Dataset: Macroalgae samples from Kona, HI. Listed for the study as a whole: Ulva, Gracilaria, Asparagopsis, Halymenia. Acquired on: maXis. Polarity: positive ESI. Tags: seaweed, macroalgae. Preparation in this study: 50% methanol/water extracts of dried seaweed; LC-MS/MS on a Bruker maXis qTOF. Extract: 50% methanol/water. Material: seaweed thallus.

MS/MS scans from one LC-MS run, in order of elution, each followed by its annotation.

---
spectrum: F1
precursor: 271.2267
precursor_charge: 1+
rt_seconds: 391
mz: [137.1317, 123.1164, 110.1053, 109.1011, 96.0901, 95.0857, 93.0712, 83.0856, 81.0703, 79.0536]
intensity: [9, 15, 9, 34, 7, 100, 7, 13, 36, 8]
assignment: ["C10H17+", "C9H15+", null, "C8H13+", null, "C7H11+", null, "C6H11+", "C6H9+", "C6H7+"]
Interpretation: Ion C16H31O3+, likely [M+H]+ of C16H30O3; structure open.

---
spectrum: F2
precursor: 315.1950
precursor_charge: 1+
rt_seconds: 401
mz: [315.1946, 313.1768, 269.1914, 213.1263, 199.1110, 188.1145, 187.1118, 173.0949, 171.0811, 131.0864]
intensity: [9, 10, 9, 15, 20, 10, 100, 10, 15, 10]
assignment: ["C20H27O3+ (precursor)", null, null, "C15H17O+", "C14H15O+", null, "C13H15O+", null, "C12H11O+", "C10H11+"]
Interpretation: Level 2: 1,4a-dimethyl-9-oxo-7-propan-2-yl-3,4,10,10a-tetrahydro-2H-phenanthrene-1-carboxylic acid | C20H26O3 | [M+H]+ | c12ccc(C(C)C)cc1C(=O)CC1C(C)(C(=O)O)CCCC21C Regioisomers cannot be ruled out by MS2.

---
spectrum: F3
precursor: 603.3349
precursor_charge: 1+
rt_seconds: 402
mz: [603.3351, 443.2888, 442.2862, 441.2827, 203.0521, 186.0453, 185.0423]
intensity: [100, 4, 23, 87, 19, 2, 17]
assignment: ["C28H52NaO12+ (precursor)", null, null, "C22H42NaO7+", "C6H12NaO6+", null, "C6H10NaO5+"]
Interpretation: Ion C28H52NaO12+, likely [M+Na]+ of C28H52O12; structure open.

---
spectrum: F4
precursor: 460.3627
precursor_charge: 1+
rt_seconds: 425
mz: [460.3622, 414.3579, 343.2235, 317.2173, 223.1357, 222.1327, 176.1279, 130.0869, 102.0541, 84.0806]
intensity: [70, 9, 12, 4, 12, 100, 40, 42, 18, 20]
assignment: ["C25H50NO6+ (precursor)", "C24H48NO4+ (loss of CH2O2)", null, null, null, "C9H20NO5+", "C8H18NO3+", "C6H12NO2+", "C4H8NO2+", "C5H10N+"]
Interpretation: Formula only (level 4): C25H49NO6, [M+H]+.

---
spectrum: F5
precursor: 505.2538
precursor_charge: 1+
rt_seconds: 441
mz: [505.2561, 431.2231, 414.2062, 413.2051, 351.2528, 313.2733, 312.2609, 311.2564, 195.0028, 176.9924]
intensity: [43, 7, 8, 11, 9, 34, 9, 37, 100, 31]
assignment: ["C22H43NaO9P+ (precursor)", null, null, "C19H35NaO6P+ (loss of C3H8O3)", "C21H35O4+", "C19H37O3+", null, "C17H36NaO3+", "C3H9NaO6P+", "C3H7NaO5P+"]
Interpretation: Ion C22H43NaO9P+, likely [M+Na]+ of C22H43O9P; structure open. Likely class: Glycerophospholipids.

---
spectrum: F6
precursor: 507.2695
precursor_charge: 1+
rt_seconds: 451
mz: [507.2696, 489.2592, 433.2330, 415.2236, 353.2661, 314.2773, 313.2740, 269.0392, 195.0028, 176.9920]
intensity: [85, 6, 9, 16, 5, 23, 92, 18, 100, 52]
assignment: ["C22H45NaO9P+ (precursor)", "C22H43NaO8P+ (loss of H2O)", null, null, "C19H38NaO4+", null, "C19H37O3+", null, "C3H9NaO6P+", "C3H7NaO5P+"]
Interpretation: Lipid LPG 16:0 (C22H45O9P, [M+Na]+); chains and positions are not fixed.

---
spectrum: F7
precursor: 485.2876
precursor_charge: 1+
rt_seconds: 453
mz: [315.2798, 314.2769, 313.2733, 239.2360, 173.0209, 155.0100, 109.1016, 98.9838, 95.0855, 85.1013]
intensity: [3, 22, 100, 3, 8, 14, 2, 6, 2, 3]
assignment: [null, null, "C19H37O3+", "C16H31O+", "C3H10O6P+", "C3H8O5P+", "C8H13+", null, null, null]
Interpretation: [M+H]+ of LPG 16:0, C22H45O9P; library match, given at the level the spectrum supports. Branching and the place of the chain on the backbone are not determined. Belongs to lysophosphatidylglycerol.

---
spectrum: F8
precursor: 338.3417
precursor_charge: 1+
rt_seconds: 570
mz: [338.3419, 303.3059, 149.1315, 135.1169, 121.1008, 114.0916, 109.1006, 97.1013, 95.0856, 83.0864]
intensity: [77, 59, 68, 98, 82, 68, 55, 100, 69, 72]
assignment: ["C22H44NO+ (precursor)", "C22H39+ (loss of H2O + NH3)", "C11H17+", "C10H15+", "C9H13+", "C6H12NO+", "C8H13+", "C7H13+", "C7H11+", "C6H11+"]
Interpretation: Ion formula C22H44NO+; adduct and structure open. Likely class: Fatty Acyls.

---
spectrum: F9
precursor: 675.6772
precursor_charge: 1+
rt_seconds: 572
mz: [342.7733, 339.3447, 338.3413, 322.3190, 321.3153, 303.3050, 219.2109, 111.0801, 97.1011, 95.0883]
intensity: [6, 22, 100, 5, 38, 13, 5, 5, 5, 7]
assignment: [null, null, "C22H44NO+", null, "C22H41O+", "C22H39+", "C16H27+", "C7H11O+", "C7H13+", null]
Interpretation: Ion formula C44H87N2O2+; adduct and structure open. Likely class: Fatty Acyls.

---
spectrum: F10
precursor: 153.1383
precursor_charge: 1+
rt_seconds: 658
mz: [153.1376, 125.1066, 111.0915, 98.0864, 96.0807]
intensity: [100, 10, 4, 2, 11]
assignment: ["C9H17N2+ (precursor)", "C7H13N2+ (loss of C2H4)", "C6H11N2+ (loss of C3H6)", null, "C6H10N+ (loss of C3H7N)"]
Interpretation: Ion formula C9H17N2+; adduct and structure open. Likely class: Azepanes.

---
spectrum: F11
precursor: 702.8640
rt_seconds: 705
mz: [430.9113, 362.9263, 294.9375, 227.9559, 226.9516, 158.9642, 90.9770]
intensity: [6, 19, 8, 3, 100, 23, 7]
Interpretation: Unassigned.

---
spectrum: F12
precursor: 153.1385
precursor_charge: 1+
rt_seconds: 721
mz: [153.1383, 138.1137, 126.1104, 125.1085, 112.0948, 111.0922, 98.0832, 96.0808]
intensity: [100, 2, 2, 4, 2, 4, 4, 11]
assignment: ["C9H17N2+ (precursor)", null, null, null, null, "C6H11N2+ (loss of C3H6)", null, "C6H10N+ (loss of C3H7N)"]
Interpretation: Ion formula C9H17N2+; adduct and structure open. Likely class: Azepanes.
